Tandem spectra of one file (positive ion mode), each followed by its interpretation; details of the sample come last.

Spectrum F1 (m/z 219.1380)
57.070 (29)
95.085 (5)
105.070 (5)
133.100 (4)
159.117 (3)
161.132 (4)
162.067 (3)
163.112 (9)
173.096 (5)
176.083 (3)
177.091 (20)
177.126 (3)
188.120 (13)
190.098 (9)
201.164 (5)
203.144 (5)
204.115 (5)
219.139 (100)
The ion is C14H19O2+. It comes off at 6.6 min.
Peak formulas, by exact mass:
  57.070 = C4H9+ loss of C10H10O2
  95.085 = C7H11+ loss of C7H8O2
  105.070 = C8H9+ loss of C6H10O2
  133.100 = C10H13+ loss of C4H6O2
  159.117 = C12H15+ loss of C2H4O2
  161.132 = C12H17+ loss of C2H2O2
  162.067 = C10H10O2+•
  163.112 = C11H15O+ loss of C3H4O
  173.096 = C12H13O+ loss of C2H6O
  176.083 = C11H12O2+•
  177.091 = C11H13O2+ loss of C3H6
  188.120 = C13H16O+•
  190.098 = C12H14O2+•
  204.115 = C13H16O2+•
  219.139 = precursor

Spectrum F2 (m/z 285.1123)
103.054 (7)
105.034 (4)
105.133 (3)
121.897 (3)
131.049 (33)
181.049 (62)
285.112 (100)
Ion C17H17O4+, likely [M+H]+ of C17H16O4; structure open. Class: Flavonoids. It comes off at 6.5 min.
Peak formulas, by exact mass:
  103.054 = C8H7+ loss of C9H10O4
  105.034 = C7H5O+ loss of C10H12O3
  131.049 = C9H7O+ loss of C8H10O3
  181.049 = C9H9O4+ loss of C8H8
  285.112 = precursor

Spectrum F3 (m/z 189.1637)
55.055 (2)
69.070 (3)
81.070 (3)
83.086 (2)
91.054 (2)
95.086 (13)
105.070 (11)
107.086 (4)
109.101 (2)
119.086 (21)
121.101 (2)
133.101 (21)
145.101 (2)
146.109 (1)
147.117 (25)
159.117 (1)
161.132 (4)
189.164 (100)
The ion is C14H21+. It comes off at 6.6 min.
Peak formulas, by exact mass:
  55.055 = C4H7+ loss of C10H14
  69.070 = C5H9+ loss of C9H12
  81.070 = C6H9+ loss of C8H12
  83.086 = C6H11+ loss of C8H10
  91.054 = C7H7+ loss of C7H14
  95.086 = C7H11+ loss of C7H10
  105.070 = C8H9+ loss of C6H12
  107.086 = C8H11+ loss of C6H10
  109.101 = C8H13+ loss of C6H8
  119.086 = C9H11+ loss of C5H10
  121.101 = C9H13+ loss of C5H8
  133.101 = C10H13+ loss of C4H8
  145.101 = C11H13+ loss of C3H8
  147.117 = C11H15+ loss of C3H6
  159.117 = C12H15+ loss of C2H6
  161.132 = C12H17+ loss of C2H4
  189.164 = precursor

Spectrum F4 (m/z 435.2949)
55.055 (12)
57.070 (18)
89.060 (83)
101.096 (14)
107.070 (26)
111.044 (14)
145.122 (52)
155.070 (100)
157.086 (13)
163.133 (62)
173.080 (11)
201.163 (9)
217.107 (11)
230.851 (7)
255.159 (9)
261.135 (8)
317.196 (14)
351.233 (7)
Level 2: Bis[2-(2-butoxyethoxy)ethyl] hexandioate | C22H42O8 | [M+H]+ | CCCCOCCOCCOC(=O)CCCCC(=O)OCCOCCOCCCC A positional isomer or stereoisomer could give the same spectrum. It comes off at 6.4 min.
Peak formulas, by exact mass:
  55.055 = C4H7+
  57.070 = C4H9+ (*CCCC)
  89.060 = C4H9O2+
  101.096 = C6H13O+ (*CCOCCCC)
  107.070 = C4H11O3+
  111.044 = C6H7O2+
  145.122 = C8H17O2+ (*CCOCCOCCCC)
  155.070 = C8H11O3+
  157.086 = C8H13O3+
  163.133 = C8H19O3+ (*OCCOCCOCCCC)
  173.080 = C8H13O4+
  217.107 = C10H17O5+
  317.196 = C16H29O6+ (*CCOC(=O)CCCCC(=O)OCCOCCOCCCC)

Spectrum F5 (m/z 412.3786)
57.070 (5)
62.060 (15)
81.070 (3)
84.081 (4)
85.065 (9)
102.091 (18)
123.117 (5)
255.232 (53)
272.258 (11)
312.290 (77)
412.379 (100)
Ion C25H50NO3+, likely [M+H]+ of C25H49NO3; structure open. Class: Fatty Acyls. It comes off at 6.5 min.
Peak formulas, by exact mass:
  57.070 = C4H9+
  62.060 = C2H8NO+
  81.070 = C6H9+
  84.081 = C5H10N+
  85.065 = C5H9O+
  102.091 = C5H12NO+
  123.117 = C9H15+
  255.232 = C16H31O2+ loss of C9H19NO
  272.258 = C16H34NO2+ loss of C9H16O
  312.290 = C19H38NO2+ loss of C6H12O
  412.379 = precursor
Structure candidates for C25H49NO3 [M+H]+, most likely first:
  18% CCCCCCCCCCCCCC(=O)OCCN1C(C)(C)CC(O)CC1(C)C (in silico)
  82% other

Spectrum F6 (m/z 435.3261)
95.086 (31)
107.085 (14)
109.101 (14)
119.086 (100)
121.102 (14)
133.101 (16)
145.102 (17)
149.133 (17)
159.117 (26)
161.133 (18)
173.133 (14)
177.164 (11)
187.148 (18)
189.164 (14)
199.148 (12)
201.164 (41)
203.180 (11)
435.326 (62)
The ion is C30H43O2+. It comes off at 6.6 min.
Peak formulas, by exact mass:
  95.086 = C7H11+
  107.085 = C8H11+
  109.101 = C8H13+
  119.086 = C9H11+
  121.102 = C9H13+
  133.101 = C10H13+
  145.102 = C11H13+
  149.133 = C11H17+
  159.117 = C12H15+
  161.133 = C12H17+
  173.133 = C13H17+
  177.164 = C13H21+
  187.148 = C14H19+
  189.164 = C14H21+
  199.148 = C15H19+
  201.164 = C15H21+
  203.180 = C15H23+
  435.326 = precursor

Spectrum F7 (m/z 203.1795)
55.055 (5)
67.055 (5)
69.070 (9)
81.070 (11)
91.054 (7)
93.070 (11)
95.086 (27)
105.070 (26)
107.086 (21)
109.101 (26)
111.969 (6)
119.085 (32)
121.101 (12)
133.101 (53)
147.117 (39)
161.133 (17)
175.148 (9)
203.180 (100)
The ion is C15H23+. It comes off at 6.5 min.
Peak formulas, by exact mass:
  55.055 = C4H7+ loss of C11H16
  67.055 = C5H7+ loss of C10H16
  69.070 = C5H9+ loss of C10H14
  81.070 = C6H9+ loss of C9H14
  91.054 = C7H7+ loss of C8H16
  93.070 = C7H9+ loss of C8H14
  95.086 = C7H11+ loss of C8H12
  105.070 = C8H9+ loss of C7H14
  107.086 = C8H11+ loss of C7H12
  109.101 = C8H13+ loss of C7H10
  119.085 = C9H11+ loss of C6H12
  121.101 = C9H13+ loss of C6H10
  133.101 = C10H13+ loss of C5H10
  147.117 = C11H15+ loss of C4H8
  161.133 = C12H17+ loss of C3H6
  175.148 = C13H19+ loss of C2H4
  203.180 = precursor

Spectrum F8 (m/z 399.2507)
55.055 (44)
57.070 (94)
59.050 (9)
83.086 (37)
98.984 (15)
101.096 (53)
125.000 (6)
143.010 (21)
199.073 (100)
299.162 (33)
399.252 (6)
[M+H]+ of C18H39O7P: Tri(butoxyethyl)phosphate, CCCCOCCOP(=O)(OCCOCCCC)OCCOCCCC. Class: Organic phosphoric acids and derivatives. It comes off at 6.6 min.
Peak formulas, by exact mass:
  55.055 = C4H7+
  57.070 = C4H9+ (*CCCC)
  59.050 = C3H7O+
  83.086 = C6H11+
  98.984 = H4O4P+
  101.096 = C6H13O+ (*CCOCCCC)
  125.000 = C2H6O4P+
  143.010 = C2H8O5P+
  199.073 = C6H16O5P+
  299.162 = C12H28O6P+ (*OP(=O)(OCCOCCCC)OCCOCCCC)
  399.252 = precursor
Structure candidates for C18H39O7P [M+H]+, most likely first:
  97% Tri(butoxyethyl)phosphate, CCCCOCCOP(=O)(OCCOCCCC)OCCOCCCC
  3% other

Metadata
Source given for the study: environmental samples
Instrument: Q Exactive
Method: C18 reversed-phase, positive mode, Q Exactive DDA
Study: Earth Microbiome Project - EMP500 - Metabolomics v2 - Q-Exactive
